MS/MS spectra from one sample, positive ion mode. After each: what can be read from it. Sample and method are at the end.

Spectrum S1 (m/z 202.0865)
- INTENSE: 160.0759 [C10H10NO+]
- MODERATE: 170.0604 [C11H8NO+],202.0851 [precursor]
- FAINT: 143.0728,144.0444,161.0797
-> Composition C12H12NO2+; not identified further. Class: Indoles and derivatives. RT = 2.4 min

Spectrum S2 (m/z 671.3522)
- INTENSE: 110.0713 [C5H8N3+],156.0771 [C6H10N3O2+],169.0974 [C8H13N2O2+]
- MODERATE: 70.0655 [C4H8N+],120.0814 [C8H10N+],141.1024 [C7H13N2O+],176.1071 [C11H14NO+],255.1465,268.1674,326.1894 [C24H24N+],423.2351 [C19H31N6O5+],571.5921
- FAINT: 51.0690
-> Ion C32H47N8O8+, likely [M+H]+ of C32H46N8O8; structure open. RT = 2.5 min.
Possible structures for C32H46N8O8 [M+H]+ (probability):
- CC(NC(=O)C1CCCN1C(=O)C(Cc1ccccc1)NC(=O)C(N)C(C)O)C(=O)NC(C(=O)NC(Cc1cnc[nH]1)C(=O)O)C(C)C (in silico) (0.11)
- CC(NC(=O)C1CCCN1C(=O)C(NC(=O)C(N)Cc1ccccc1)C(C)O)C(=O)NC(C(=O)NC(Cc1cnc[nH]1)C(=O)O)C(C)C (in silico) (0.04)
- other (0.85)

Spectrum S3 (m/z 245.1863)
- INTENSE: 72.0811 [C4H10N+],86.0966 [C5H12N+],146.1177 [C7H16NO2+]
- FAINT: 55.0547,70.0655,245.1856 [precursor]
-> Ion C12H25N2O3+, likely [M+H]+ of C12H24N2O3; structure open. Class: Carboxylic acids and derivatives. RT = 2.6 min

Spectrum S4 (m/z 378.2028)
- INTENSE: 70.0655 [C4H8N+],231.1342 [C10H19N2O4+]
- MODERATE: 116.0706 [C5H10NO2+],120.0809 [C8H10N+],134.0810 [C5H12NO3+],217.1344 [C13H17N2O+],245.1285 [C14H17N2O2+]
- FAINT: 72.0814,86.0963,129.1023,144.0655 [C6H10NO3+],213.1237,251.2208,291.1349,360.1964,378.2019 [precursor]
-> Ion C19H28N3O5+, likely [M+H]+ of C19H27N3O5; structure open. RT = 2.6 min

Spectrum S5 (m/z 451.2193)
- INTENSE: 120.0810 [C8H10N+]
- MODERATE: 70.0654 [C4H8N+],84.0811 [C5H10N+],86.0967 [C5H12N+],110.0712 [C5H8N3+],132.1020 [C6H14NO2+],177.1015 [C10H13N2O+],183.1364,201.1233 [C9H17N2O3+],205.0967 [C11H13N2O2+],247.1292 [C10H19N2O5+],320.1239 [C15H18N3O5+]
- FAINT: 180.1354 [C6H18N3O3+],351.9517
-> Ion C21H31N4O7+, likely [M+H]+ of C21H30N4O7; structure open. RT = 2.8 min.
Possible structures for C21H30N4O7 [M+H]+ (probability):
- CCC(C)C(NC(=O)C(CC(=O)O)NC(=O)CNC(=O)C(N)Cc1ccccc1)C(=O)O (in silico) (0.12)
- CC(C)CC(NC(=O)C(CC(=O)O)NC(=O)CNC(=O)C(N)Cc1ccccc1)C(=O)O (in silico) (0.03)
- other (0.85)

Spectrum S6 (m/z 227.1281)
- INTENSE: 97.1012 [C7H13+],125.0961 [C8H13O+],227.1278 [precursor]
- MODERATE: 55.0547 [C4H7+],67.0547 [C5H7+],79.0545 [C6H7+],83.0857 [C6H11+],90.9766,93.0699 [C7H9+],107.0857 [C8H11+],109.1010 [C8H13+],135.0810 [C9H11O+],189.1121 [C9H17O4+]
- FAINT: 55.9199,61.9610,81.0700 [C6H9+],83.0492 [C5H7O+],114.0718,171.1011 [C9H15O3+],200.8611,204.2322
-> Composition C12H19O4+; not identified further. RT = 3.1 min

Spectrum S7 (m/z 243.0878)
- INTENSE: 243.0877 [precursor]
- MODERATE: 172.0870 [C10H10N3+],216.0770 [C11H10N3O2+]
- FAINT: 145.0760,174.1025,190.0979,198.0657 [C11H8N3O+],200.0821 [C11H10N3O+],218.0928
-> [M+H]+ of lumichrome (C12H10N4O2); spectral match. c12nc3cc(C)c(C)cc3nc1[nH]c(=O)[nH]c2=O. Compound class: Organoheterocyclic compounds > Pteridines and derivatives. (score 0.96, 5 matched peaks). RT = 3.2 min

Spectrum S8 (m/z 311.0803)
- INTENSE: 108.0444 [C6H6NO+],156.0115 [C6H6NO2S+],156.0769 [C6H10N3O2+],311.0805 [precursor]
- MODERATE: 68.0498,92.0494 [C6H6N+],155.0690,218.0231 [C6H8N3O4S+],245.1034 [C12H13N4O2+]
- FAINT: 110.0601 [C6H8NO+],127.0501 [C5H7N2O2+],154.0611 [C6H8N3O2+],157.0147,157.0810,173.0585,230.0798,236.0337
-> Neutral formula C12H14N4O4S ([M+H]+); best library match Sulfadimethoxine, SMILES COc1cc(NS(=O)(=O)c2ccc(N)cc2)nc(OC)n1. The isomer Sulfadoxine (COc1ncnc(NS(=O)(=O)c2ccc(N)cc2)c1OC) fits about as well. Class: Benzene and substituted derivatives. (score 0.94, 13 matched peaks). RT = 3.6 min

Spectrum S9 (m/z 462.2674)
- INTENSE: 126.0220 [C2H8NO3S+],159.1168 [C12H15+],161.1325 [C12H17+],337.2531 [C24H33O+],462.2726 [precursor]
- MODERATE: 105.0700 [C8H9+],131.0857,145.1014 [C11H13+],147.1167 [C11H15+],157.1011 [C12H13+],173.1324 [C13H17+],175.1122 [C12H15O+],175.1483 [C13H19+],185.1333 [C14H17+],199.1480 [C15H19+],208.0641 [C7H14NO4S+],209.1334 [C16H17+],213.1633 [C16H21+],223.1487 [C17H19+],227.1797 [C17H23+],241.1582,319.2423 [C24H31+]
-> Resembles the [M+H-2H2O]+ spectrum of taurohyocholic acid (CC(CCC(=O)NCCS(=O)(=O)O)C1CCC2C3C(O)C(O)C4CC(O)CCC4(C)C3CCC12C, m/z 480.2778); the precursor differs by -H2O. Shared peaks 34, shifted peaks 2. That gives C26H40NO4S+. Treat the relationship as a lead only. RT = 3.9 min

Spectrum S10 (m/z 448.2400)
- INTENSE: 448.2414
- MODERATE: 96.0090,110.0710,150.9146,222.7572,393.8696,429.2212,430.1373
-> No annotation. RT = 3.9 min

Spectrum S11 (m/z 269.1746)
- INTENSE: 67.0546 [C5H7+],79.0544 [C6H7+],81.0701 [C6H9+],93.0700 [C7H9+],107.0856 [C8H11+],149.1326 [C11H17+],269.1750 [precursor]
- MODERATE: 57.0340 [C3H5O+],69.0702 [C5H9+],83.0857 [C6H11+],91.0543 [C7H7+],95.0855 [C7H11+],97.0648 [C6H9O+],111.0806 [C7H11O+],117.0699 [C9H9+],121.1013 [C9H13+],131.0854 [C10H11+],133.1012 [C10H13+],135.1167 [C10H15+],159.1169 [C12H15+],177.1272 [C12H17O+],195.1379 [C12H19O2+]
-> Composition C15H25O4+; not identified further. RT = 4.2 min

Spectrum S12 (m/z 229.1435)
- INTENSE: 67.0546 [C5H7+],109.1012 [C8H13+],229.1434 [precursor]
- MODERATE: 57.0340 [C3H5O+],81.0701 [C6H9+],83.0857 [C6H11+],95.0855 [C7H11+],119.0855 [C9H11+],137.0962 [C9H13O+],155.1067 [C9H15O2+],173.1173 [C9H17O3+]
- FAINT: 55.0548,59.0496 [C3H7O+],71.0494,85.0649,91.0543,93.0700,110.1045,111.0805 [C7H11O+],127.0326
-> Ion C12H21O4+, likely [M+H]+ of C12H20O4; structure open. RT = 4.2 min

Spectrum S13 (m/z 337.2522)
- INTENSE: 209.1326 [C16H17+],227.1430 [C16H19O+],319.2423 [C24H31+],337.2525 [precursor]
- MODERATE: 85.0649 [C5H9O+]
- FAINT: 81.0701 [C6H9+],133.1007,157.1011,171.1165,183.1174,185.1325,199.1473,210.1368,255.1723,265.1989,293.2268 [C22H29+],295.2064,320.2448
-> Best ion formula, uncertain: C24H33O+. RT = 4.2 min

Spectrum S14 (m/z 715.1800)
- INTENSE: 56.0500 [C3H6N+],84.0446 [C4H6NO+],84.0809 [C5H10N+],86.0966 [C5H12N+],102.0551 [C4H8NO2+],129.1023 [C6H13N2O+]
- MODERATE: 60.0448 [C2H6NO+],61.0111 [C2H5S+],69.0703 [C5H9+],70.0654 [C4H8N+],72.0810 [C4H10N+],74.0603 [C3H8NO+],76.0219 [C2H6NS+],87.0555 [C3H7N2O+],87.1000,101.0712 [C4H9N2O+],104.0528 [C4H10NS+],110.0714 [C5H8N3+],120.0809 [C8H10N+],136.0758 [C8H10NO+],146.0637 [C6H12NOS+],187.1444 [C9H19N2O2+]
-> Ion C25H39N4O16S2+; neutral C25H38N4O16S2, RDBE 9; structure open. RT = 4.3 min

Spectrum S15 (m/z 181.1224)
- INTENSE: 181.1224 [precursor]
- MODERATE: 93.0699 [C7H9+],95.0856 [C7H11+],107.0856 [C8H11+],121.1013 [C9H13+],135.1169 [C10H15+],139.0754 [C8H11O2+],145.1013 [C11H13+],163.1119 [C11H15O+]
- FAINT: 59.0497 [C3H7O+],79.0544 [C6H7+],81.0701 [C6H9+],107.0493 [C7H7O+],109.1013 [C8H13+],119.0856 [C9H11+],121.0650 [C8H9O+],123.0805 [C8H11O+],125.0597 [C7H9O2+],136.1201,137.1326 [C10H17+],153.1276 [C10H17O+],164.1154
-> Dihydroactinidiolide, C11H16O2, [M+H]+, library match (level 2). SMILES CC12CCCC(C)(C)C1=CC(=O)O2. Belongs to Benzofurans. RT = 4.3 min

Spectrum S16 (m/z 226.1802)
- INTENSE: 81.0701 [C6H9+],83.0856 [C6H11+],107.0856 [C8H11+],111.0805 [C7H11O+],163.1489 [C12H19+],180.1747 [C12H22N+],226.1804 [precursor]
- MODERATE: 55.0547 [C4H7+],57.0703 [C4H9+],67.0547 [C5H7+],69.0702 [C5H9+],86.0602,93.0699 [C7H9+],95.0854 [C7H11+],97.1014 [C7H13+],100.0756 [C5H10NO+],121.1013 [C9H13+],124.1122 [C8H14N+],173.1332,180.1384,181.1584 [C12H21O+],198.1858
-> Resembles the [M+H-H2O]+ spectrum of FA 13:1;O2 (m/z 227.1642); the precursor differs by +HN -O. (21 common, 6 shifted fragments) Ion formula C13H24NO2+. Most simply O replaced by NH (such as acid to amide), position undetermined. The scaffold is a hypothesis. RT = 4.4 min

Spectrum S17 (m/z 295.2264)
- INTENSE: 67.0546 [C5H7+],69.0702 [C5H9+],81.0701 [C6H9+],93.0700 [C7H9+],95.0856 [C7H11+],107.0855 [C8H11+],109.1013 [C8H13+],111.0804 [C7H11O+],121.1012 [C9H13+],123.0806 [C8H11O+],135.1165 [C10H15+],137.0961 [C9H13O+],151.1119 [C10H15O+],277.2161 [C18H29O2+],295.2264 [precursor]
- MODERATE: 55.0184 [C3H3O+],71.0859 [C5H11+],79.0545 [C6H7+],83.0858 [C6H11+],119.0858 [C9H11+],139.1120 [C9H15O+],165.1276 [C11H17O+]
-> Composition C18H31O3+; not identified further. RT = 4.4 min

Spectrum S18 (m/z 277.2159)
- INTENSE: 93.0700 [C7H9+],277.2161 [precursor]
- MODERATE: 55.0547 [C4H7+],67.0546 [C5H7+],71.0859 [C5H11+],79.0544 [C6H7+],81.0701 [C6H9+],83.0858 [C6H11+],91.0544 [C7H7+],95.0856 [C7H11+],105.0699 [C8H9+],107.0856 [C8H11+],109.1012 [C8H13+],111.0806 [C7H11O+],119.0856 [C9H11+],121.1012 [C9H13+],133.1012 [C10H13+],135.1169 [C10H15+],147.1170 [C11H15+],149.1324 [C11H17+],161.1330 [C12H17+],259.2059 [C18H27O+]
-> Composition C18H29O2+; not identified further. RT = 4.4 min

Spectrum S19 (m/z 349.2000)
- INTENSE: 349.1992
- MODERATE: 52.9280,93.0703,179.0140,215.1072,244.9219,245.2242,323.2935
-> No confident match or formula. RT = 4.4 min

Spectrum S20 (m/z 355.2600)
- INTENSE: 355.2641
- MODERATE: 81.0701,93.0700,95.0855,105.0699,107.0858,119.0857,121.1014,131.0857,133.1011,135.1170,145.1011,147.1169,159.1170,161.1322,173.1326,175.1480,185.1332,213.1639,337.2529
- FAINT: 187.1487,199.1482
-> Unknown. RT = 4.6 min

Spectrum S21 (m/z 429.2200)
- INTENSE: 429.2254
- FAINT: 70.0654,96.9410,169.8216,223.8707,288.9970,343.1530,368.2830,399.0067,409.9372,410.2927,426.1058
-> No annotation. RT = 4.6 min

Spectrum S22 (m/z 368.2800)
- INTENSE: 308.2584 [C19H34NO2+],368.2802 [precursor]
- MODERATE: 67.0546 [C5H7+],71.0858 [C5H11+],81.0702 [C6H9+],93.0700 [C7H9+],95.0854 [C7H11+],97.1014 [C7H13+],99.0804 [C6H11O+],107.0857 [C8H11+],109.1012 [C8H13+],125.0959 [C8H13O+],259.2056 [C18H27O+],276.2321 [C18H30NO+],277.2148,291.2315 [C19H31O2+],309.2658,350.2689 [C21H36NO3+]
- FAINT: 69.0702 [C5H9+],121.1012 [C9H13+],135.1169 [C10H15+],161.1325 [C12H17+]
-> Composition C21H38NO4+; not identified further. RT = 4.8 min

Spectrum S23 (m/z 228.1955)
- INTENSE: 67.0546 [C5H7+],81.0701 [C6H9+],83.0857 [C6H11+],95.0856 [C7H11+],109.1013 [C8H13+],175.1484 [C13H19+],210.1858 [C13H24NO+]
- MODERATE: 55.0548 [C4H7+],69.0702 [C5H9+],71.0494 [C4H7O+],93.0700 [C7H9+],97.1013 [C7H13+],107.0855 [C8H11+],111.0805 [C7H11O+],119.0855 [C9H11+],133.1014 [C10H13+],137.0965,147.1166 [C11H15+],151.1488 [C11H19+],173.1172,193.1588 [C13H21O+],228.1970 [precursor]
-> Composition C13H26NO2+; not identified further. RT = 4.8 min

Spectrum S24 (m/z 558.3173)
- INTENSE: 104.1070 [C5H14NO+]
- MODERATE: 86.0966 [C5H12N+],146.9822 [C2H5NaO4P+],184.0734,375.2510 [C21H36NaO4+],499.2443 [C23H41NaO8P+]
- FAINT: 70.0655,95.0854,117.0701,306.0294,468.5189,496.9335,500.2525,533.4183,558.3192 [precursor]
-> Ion C26H50NNaO8P+, likely [M+Na]+ of C26H50NO8P; structure open. Class: Glycerophospholipids. RT = 4.8 min

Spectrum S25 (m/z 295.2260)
- INTENSE: 55.0184 [C3H3O+],55.0548 [C4H7+],67.0545 [C5H7+],69.0702 [C5H9+],81.0701 [C6H9+],93.0700 [C7H9+],95.0856 [C7H11+],107.0858 [C8H11+],109.1009 [C8H13+],111.0805 [C7H11O+],119.0854 [C9H11+],121.1013 [C9H13+],133.1010 [C10H13+],137.0960 [C9H13O+],249.2209 [C17H29O+],277.2162 [C18H29O2+],295.2262 [precursor]
- MODERATE: 79.0544 [C6H7+],123.0807 [C8H11O+],135.1164 [C10H15+],139.1121 [C9H15O+],147.1168 [C11H15+]
-> Composition C18H31O3+; not identified further. RT = 5.1 min

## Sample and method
Organism or sample type: Mus musculus
Acquired on: Q Exactive
Material: pancreas
Method: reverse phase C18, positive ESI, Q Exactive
Extract: methanol-water (1:1)
Title: ABX 3D Mouse Plates 1-16
Repository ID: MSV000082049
